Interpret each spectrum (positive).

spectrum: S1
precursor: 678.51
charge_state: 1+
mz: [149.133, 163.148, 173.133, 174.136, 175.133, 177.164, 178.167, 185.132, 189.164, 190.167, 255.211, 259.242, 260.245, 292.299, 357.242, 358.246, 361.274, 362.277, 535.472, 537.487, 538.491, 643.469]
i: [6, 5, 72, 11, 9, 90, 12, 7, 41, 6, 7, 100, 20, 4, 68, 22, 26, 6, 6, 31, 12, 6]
ann: ["C11H17+", "C12H19+", "C13H17+", null, null, "C13H21+", null, "C14H17+", "C14H21+", null, null, null, null, null, "C16H38O6P+", null, null, null, null, null, null, null]
Result: [M+H]+ of PE 31:0, C36H72NO8P (rule-based lipid annotation). Eluted at 3215 s.

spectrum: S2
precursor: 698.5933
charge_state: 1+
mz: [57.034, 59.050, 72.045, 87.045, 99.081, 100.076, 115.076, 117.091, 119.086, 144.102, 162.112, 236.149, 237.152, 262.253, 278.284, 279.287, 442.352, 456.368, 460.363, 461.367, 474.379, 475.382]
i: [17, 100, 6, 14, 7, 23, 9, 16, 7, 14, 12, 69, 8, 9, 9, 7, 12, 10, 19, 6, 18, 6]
ann: ["C3H5O+", "C3H7O+", "C3H6NO+", "C4H7O2+", "C6H11O+", "C5H10NO+", "C6H11O2+", "C6H13O2+", "C9H11+", "C7H14NO2+", "C7H16NO3+", null, null, "C18H32N+", null, null, null, null, null, null, null, null]
Result: Lipid: DGTS 31:0 (C41H79NO7, [M+H]+). Eluted at 3177 s.

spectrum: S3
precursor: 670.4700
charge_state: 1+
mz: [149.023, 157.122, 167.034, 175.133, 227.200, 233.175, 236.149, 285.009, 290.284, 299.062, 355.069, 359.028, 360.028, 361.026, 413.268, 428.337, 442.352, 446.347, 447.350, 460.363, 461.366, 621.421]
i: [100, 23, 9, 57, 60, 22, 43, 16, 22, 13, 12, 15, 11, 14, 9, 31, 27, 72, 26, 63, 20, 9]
ann: [null, "C9H17O2+", "C8H7O4+", null, null, "C12H25O4+", null, null, "C20H36N+", null, null, null, null, null, null, null, null, null, null, null, null, null]
Result: Level 3: DGTS 30:7 | C40H63NO7 | [M+H]+. Eluted at 3116 s.

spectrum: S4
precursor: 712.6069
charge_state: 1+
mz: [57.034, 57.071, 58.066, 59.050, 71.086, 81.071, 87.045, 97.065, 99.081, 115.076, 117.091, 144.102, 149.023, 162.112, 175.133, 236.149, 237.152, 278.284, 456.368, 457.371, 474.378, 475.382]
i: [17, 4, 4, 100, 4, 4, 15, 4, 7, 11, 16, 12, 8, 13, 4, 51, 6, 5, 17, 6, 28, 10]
ann: ["C3H5O+", "C4H9+", "C3H8N+", "C3H7O+", null, "C6H9+", "C4H7O2+", null, "C6H11O+", "C6H11O2+", "C6H13O2+", "C7H14NO2+", null, "C7H16NO3+", null, null, null, null, null, null, null, null]
Result: Level 3: DGTS 32:0 | C42H81NO7 | [M+H]+. Eluted at 3198 s.

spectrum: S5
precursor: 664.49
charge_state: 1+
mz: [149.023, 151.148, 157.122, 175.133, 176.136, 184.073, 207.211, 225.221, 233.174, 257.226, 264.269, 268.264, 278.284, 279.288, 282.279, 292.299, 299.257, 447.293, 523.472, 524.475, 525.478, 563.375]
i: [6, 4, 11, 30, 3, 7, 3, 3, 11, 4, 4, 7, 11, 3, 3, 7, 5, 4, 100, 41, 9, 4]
ann: [null, null, "C9H17O2+", null, null, "C5H15NO4P+", null, null, null, null, null, null, null, null, null, null, null, null, null, null, null, null]
Result: The ion is best explained as C35H71NO8P+. Eluted at 3157 s.

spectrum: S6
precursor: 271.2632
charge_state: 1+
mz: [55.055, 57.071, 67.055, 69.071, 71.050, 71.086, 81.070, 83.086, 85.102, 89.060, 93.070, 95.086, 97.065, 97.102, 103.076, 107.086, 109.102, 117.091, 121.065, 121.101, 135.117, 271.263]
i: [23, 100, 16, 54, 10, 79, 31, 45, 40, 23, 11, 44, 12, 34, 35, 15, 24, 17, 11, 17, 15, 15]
ann: ["C4H7+", "C4H9+", "C5H7+", "C5H9+", "C4H7O+", "C5H11+", "C6H9+", "C6H11+", "C6H13+", null, "C7H9+", "C7H11+", "C6H9O+", "C7H13+", "C5H11O2+", "C8H11+", "C8H13+", "C6H13O2+", null, "C9H13+", "C10H15+", "precursor"]
Result: Formula only (level 4): C17H34O2, [M+H]+. Eluted at 2901 s.

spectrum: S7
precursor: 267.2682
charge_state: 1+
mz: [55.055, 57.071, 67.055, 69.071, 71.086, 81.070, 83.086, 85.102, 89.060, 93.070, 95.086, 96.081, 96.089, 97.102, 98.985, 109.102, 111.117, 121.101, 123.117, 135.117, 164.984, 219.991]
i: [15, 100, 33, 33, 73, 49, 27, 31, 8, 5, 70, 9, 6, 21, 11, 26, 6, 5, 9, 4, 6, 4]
ann: ["C4H7+", "C4H9+", "C5H7+", "C5H9+", "C5H11+", "C6H9+", "C6H11+", "C6H13+", null, "C7H9+", "C7H11+", null, null, "C7H13+", null, "C8H13+", "C8H15+", null, "C9H15+", null, null, null]
Result: C18H36O2, seen as [M+H-H2O]+. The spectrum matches stearic acid, CCCCCCCCCCCCCCCCCC(=O)O (MSI level 2). Chain, branch and double-bond positions are not determined. (Lipids and lipid-like molecules / Fatty Acyls). Eluted at 2630 s.

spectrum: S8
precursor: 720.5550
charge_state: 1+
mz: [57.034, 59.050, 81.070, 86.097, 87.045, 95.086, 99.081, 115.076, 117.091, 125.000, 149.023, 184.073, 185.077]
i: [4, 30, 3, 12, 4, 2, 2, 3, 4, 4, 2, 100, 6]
ann: ["C3H5O+", "C3H7O+", null, "C5H12N+", "C4H7O2+", null, null, null, "C6H13O2+", "C2H6O4P+", null, "C5H15NO4P+", null]
Result: Fragments are those of a phosphatidylcholine. Mass fits PC 31:0, C39H78NO8P, as [M+H]+. Eluted at 3102 s.

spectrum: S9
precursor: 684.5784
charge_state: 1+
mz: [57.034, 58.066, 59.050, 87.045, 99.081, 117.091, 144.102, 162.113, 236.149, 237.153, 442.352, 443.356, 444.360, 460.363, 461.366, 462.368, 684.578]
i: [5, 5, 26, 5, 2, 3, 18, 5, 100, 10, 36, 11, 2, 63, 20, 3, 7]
ann: ["C3H5O+", "C3H8N+", "C3H7O+", "C4H7O2+", null, null, "C7H14NO2+", "C7H16NO3+", null, null, null, null, null, null, null, null, "precursor"]
Result: [M+H]+ of DGTS 30:0, C40H77NO7 (rule-based lipid annotation). Eluted at 3188 s.

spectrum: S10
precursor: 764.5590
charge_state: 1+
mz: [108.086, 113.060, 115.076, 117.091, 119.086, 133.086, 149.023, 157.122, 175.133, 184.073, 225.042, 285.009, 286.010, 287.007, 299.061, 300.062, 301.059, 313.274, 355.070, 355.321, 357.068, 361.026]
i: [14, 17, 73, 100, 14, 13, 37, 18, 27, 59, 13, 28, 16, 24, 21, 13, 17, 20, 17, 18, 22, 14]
ann: [null, "C6H9O2+", "C6H11O2+", "C6H13O2+", "C9H11+", null, null, "C9H17O2+", null, "C5H15NO4P+", "C13H7NO3+•", null, null, null, null, null, null, null, null, null, null, null]
Result: ether phosphatidylcholine; PC O-36:6; C44H78NO7P; [M+H]+. Eluted at 3081 s.

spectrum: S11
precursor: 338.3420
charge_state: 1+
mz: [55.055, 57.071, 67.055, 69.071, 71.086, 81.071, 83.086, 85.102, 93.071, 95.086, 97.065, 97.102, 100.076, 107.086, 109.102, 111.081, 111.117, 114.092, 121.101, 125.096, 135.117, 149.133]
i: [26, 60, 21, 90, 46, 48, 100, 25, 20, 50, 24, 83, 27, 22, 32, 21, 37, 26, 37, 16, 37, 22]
ann: ["C4H7+", "C4H9+", "C5H7+", "C5H9+", "C5H11+", "C6H9+", "C6H11+", "C6H13+", "C7H9+", "C7H11+", "C6H9O+", "C7H13+", "C5H10NO+", "C8H11+", "C8H13+", "C7H11O+", "C8H15+", "C6H12NO+", "C9H13+", "C8H13O+", "C10H15+", "C11H17+"]
Result: [M+H]+ of FA 22:1 amide, C22H43NO; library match, given at the level the spectrum supports. Belongs to fatty acid amide. Eluted at 2765 s.

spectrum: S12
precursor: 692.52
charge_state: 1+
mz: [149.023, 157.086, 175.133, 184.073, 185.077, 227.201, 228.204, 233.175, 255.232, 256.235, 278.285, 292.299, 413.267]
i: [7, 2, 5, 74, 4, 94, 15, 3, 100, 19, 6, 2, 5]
ann: [null, null, null, "C5H15NO4P+", null, "C14H27O2+", null, null, null, null, "C19H36N+", null, "C19H42O7P+"]
Result: Lipid: PC 29:0 (C37H74NO8P, [M+H]+). Eluted at 3045 s.

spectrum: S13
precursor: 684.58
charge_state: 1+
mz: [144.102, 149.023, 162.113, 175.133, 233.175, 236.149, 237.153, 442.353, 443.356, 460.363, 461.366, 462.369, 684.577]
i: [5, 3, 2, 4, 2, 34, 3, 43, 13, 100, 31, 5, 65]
ann: ["C7H14NO2+", null, null, null, null, null, null, null, null, null, null, null, "precursor"]
Result: DGTS or DGTA betaine lipid; DGTS 30:0; C40H77NO7; [M+H]+. Eluted at 3166 s.

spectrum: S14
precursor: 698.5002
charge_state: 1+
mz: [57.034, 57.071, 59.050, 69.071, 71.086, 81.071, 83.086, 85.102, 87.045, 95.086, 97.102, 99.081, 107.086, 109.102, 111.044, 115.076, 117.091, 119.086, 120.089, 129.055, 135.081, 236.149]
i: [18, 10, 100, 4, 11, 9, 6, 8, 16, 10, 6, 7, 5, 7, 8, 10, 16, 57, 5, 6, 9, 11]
ann: ["C3H5O+", "C4H9+", "C3H7O+", "C5H9+", "C5H11+", "C6H9+", "C6H11+", "C6H13+", "C4H7O2+", "C7H11+", "C7H13+", "C6H11O+", "C8H11+", "C8H13+", "C6H7O2+", "C6H11O2+", "C6H13O2+", "C9H11+", null, "C6H9O3+", "C9H11O+", null]
Result: Level 3: DGTS 32:7 | C42H67NO7 | [M+H]+. Sum composition; the individual chains are not resolved. Eluted at 3152 s.

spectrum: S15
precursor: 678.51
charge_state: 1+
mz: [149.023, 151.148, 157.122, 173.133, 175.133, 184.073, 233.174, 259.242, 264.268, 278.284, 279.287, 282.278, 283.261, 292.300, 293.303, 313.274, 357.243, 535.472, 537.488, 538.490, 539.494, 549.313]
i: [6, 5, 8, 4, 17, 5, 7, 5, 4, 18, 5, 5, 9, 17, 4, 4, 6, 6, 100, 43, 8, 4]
ann: [null, "C11H19+", "C9H17O2+", null, null, "C5H15NO4P+", null, "C19H31+", null, null, null, null, null, null, null, null, "C23H33O3+", null, null, null, null, null]
Result: Level 4: C36H73NO8P+. Eluted at 3172 s.

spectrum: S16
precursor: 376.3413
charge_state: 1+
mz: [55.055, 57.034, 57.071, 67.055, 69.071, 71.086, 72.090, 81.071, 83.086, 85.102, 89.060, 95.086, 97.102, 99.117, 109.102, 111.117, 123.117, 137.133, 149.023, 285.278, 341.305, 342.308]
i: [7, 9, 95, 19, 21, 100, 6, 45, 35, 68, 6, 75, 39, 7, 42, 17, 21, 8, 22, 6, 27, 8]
ann: [null, null, null, null, null, "C5H11+", null, "C6H9+", "C6H11+", "C6H13+", null, "C7H11+", "C7H13+", "C7H15+", "C8H13+", "C8H15+", "C9H15+", "C10H17+", null, null, null, null]
Result: [M+NH4]+ of C21H42O4. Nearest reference: MG 18:0; the fit is partial. Compound class: monoacylglycerol. Eluted at 2589 s.

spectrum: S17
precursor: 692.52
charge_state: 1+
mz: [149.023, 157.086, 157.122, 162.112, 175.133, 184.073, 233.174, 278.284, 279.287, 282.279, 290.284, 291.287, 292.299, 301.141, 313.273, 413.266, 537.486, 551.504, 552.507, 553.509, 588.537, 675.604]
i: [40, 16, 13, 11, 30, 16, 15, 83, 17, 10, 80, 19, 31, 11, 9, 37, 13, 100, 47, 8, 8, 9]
ann: [null, "C8H13O3+", "C9H17O2+", "C7H16NO3+", null, "C5H15NO4P+", null, null, null, "C18H36NO+", null, null, null, null, null, null, null, null, null, null, null, null]
Result: Formula only (level 4): ion C37H75NO8P+; adduct uncertain. Eluted at 3168 s.

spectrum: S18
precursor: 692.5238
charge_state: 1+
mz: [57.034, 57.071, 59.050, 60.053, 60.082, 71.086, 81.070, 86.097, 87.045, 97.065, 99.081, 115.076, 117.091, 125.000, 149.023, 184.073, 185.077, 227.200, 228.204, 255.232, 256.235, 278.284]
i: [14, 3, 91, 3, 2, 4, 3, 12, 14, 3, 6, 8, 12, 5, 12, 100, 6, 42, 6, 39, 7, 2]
ann: ["C3H5O+", null, "C3H7O+", null, null, "C5H11+", null, "C5H12N+", "C4H7O2+", null, "C6H11O+", "C6H11O2+", "C6H13O2+", "C2H6O4P+", null, "C5H15NO4P+", null, null, null, null, null, null]
Result: phosphatidylcholine; PC 29:0; C37H74NO8P; [M+H]+. Eluted at 3022 s.

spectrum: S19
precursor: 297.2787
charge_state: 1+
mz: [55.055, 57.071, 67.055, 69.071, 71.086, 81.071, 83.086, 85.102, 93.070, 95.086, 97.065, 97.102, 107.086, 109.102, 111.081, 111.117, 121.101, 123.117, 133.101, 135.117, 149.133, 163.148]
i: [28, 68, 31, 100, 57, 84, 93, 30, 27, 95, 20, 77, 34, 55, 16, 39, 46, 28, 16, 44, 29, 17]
ann: [null, "C4H9+", "C5H7+", "C5H9+", "C5H11+", "C6H9+", "C6H11+", "C6H13+", "C7H9+", "C7H11+", "C6H9O+", "C7H13+", "C8H11+", "C8H13+", "C7H11O+", null, "C9H13+", "C9H15+", null, "C10H15+", "C11H17+", null]
Result: Tentative: FA 18:1 methyl ester (C19H36O2, [M+H]+). Alternative with the same formula: Lactobacillic acid. Class: fatty acid ester. Eluted at 2789 s.

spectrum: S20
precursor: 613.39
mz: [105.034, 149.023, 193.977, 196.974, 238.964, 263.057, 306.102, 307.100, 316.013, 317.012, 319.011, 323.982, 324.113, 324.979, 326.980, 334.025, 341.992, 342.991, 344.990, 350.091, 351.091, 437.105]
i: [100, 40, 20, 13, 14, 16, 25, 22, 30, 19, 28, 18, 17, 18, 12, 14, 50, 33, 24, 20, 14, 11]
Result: Unknown. Eluted at 2579 s.

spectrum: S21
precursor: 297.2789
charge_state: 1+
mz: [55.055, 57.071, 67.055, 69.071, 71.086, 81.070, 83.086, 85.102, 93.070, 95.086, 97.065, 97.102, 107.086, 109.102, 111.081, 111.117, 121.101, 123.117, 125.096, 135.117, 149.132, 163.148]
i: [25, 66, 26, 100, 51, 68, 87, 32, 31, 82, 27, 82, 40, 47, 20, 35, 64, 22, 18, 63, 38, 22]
ann: ["C4H7+", "C4H9+", "C5H7+", "C5H9+", "C5H11+", "C6H9+", "C6H11+", "C6H13+", "C7H9+", "C7H11+", "C6H9O+", "C7H13+", "C8H11+", "C8H13+", "C7H11O+", "C8H15+", "C9H13+", "C9H15+", "C8H13O+", "C10H15+", "C11H17+", "C12H19+"]
Result: Formula C19H36O2 ([M+H]+), rings plus double bonds: 2. No structure assigned. Eluted at 2833 s.

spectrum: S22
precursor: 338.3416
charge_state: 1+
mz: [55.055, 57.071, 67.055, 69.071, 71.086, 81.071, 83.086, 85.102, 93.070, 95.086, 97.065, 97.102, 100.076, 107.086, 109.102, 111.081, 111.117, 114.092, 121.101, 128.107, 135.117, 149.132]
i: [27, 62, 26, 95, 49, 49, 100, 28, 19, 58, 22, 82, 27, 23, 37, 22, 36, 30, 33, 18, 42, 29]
ann: ["C4H7+", "C4H9+", "C5H7+", "C5H9+", "C5H11+", "C6H9+", "C6H11+", "C6H13+", "C7H9+", "C7H11+", "C6H9O+", "C7H13+", "C5H10NO+", "C8H11+", "C8H13+", "C7H11O+", "C8H15+", "C6H12NO+", "C9H13+", "C7H14NO+", "C10H15+", "C11H17+"]
Result: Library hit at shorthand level: FA 22:1 amide | C22H43NO | [M+H]+. Belongs to fatty acid amide. Eluted at 2787 s.

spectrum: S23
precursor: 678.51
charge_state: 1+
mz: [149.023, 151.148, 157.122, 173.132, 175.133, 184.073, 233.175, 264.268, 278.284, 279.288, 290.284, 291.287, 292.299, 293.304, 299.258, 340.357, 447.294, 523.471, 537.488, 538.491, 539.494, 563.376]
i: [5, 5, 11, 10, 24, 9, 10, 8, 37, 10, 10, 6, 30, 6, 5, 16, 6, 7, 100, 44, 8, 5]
ann: [null, "C11H19+", "C9H17O2+", null, null, "C5H15NO4P+", null, null, null, null, null, null, null, null, null, null, null, null, null, null, null, null]
Result: The ion is best explained as C36H73NO8P+. Eluted at 3150 s.

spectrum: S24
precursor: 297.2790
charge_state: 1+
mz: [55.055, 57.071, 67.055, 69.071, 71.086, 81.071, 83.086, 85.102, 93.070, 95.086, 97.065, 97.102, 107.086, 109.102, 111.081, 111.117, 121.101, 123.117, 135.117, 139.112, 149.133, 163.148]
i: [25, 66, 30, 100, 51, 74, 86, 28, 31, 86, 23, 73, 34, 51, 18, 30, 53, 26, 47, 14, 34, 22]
ann: ["C4H7+", "C4H9+", "C5H7+", "C5H9+", "C5H11+", "C6H9+", "C6H11+", "C6H13+", "C7H9+", "C7H11+", "C6H9O+", "C7H13+", "C8H11+", "C8H13+", "C7H11O+", "C8H15+", "C9H13+", "C9H15+", "C10H15+", "C9H15O+", "C11H17+", "C12H19+"]
Result: Formula only (level 4): C19H36O2, [M+H]+. Eluted at 2745 s.

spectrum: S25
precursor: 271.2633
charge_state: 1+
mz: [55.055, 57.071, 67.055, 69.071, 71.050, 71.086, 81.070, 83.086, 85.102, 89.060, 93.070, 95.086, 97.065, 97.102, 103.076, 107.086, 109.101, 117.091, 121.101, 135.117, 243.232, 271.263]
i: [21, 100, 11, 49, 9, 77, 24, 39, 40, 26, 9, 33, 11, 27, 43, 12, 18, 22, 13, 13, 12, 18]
ann: ["C4H7+", "C4H9+", "C5H7+", "C5H9+", "C4H7O+", "C5H11+", "C6H9+", "C6H11+", "C6H13+", null, "C7H9+", "C7H11+", "C6H9O+", "C7H13+", "C5H11O2+", "C8H11+", "C8H13+", "C6H13O2+", "C9H13+", "C10H15+", null, "precursor"]
Result: Best formula C17H34O2 as [M+H]+; not identified further. Eluted at 2866 s.

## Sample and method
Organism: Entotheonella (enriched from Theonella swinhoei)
Mass spectrometer: Q Exactive
Title: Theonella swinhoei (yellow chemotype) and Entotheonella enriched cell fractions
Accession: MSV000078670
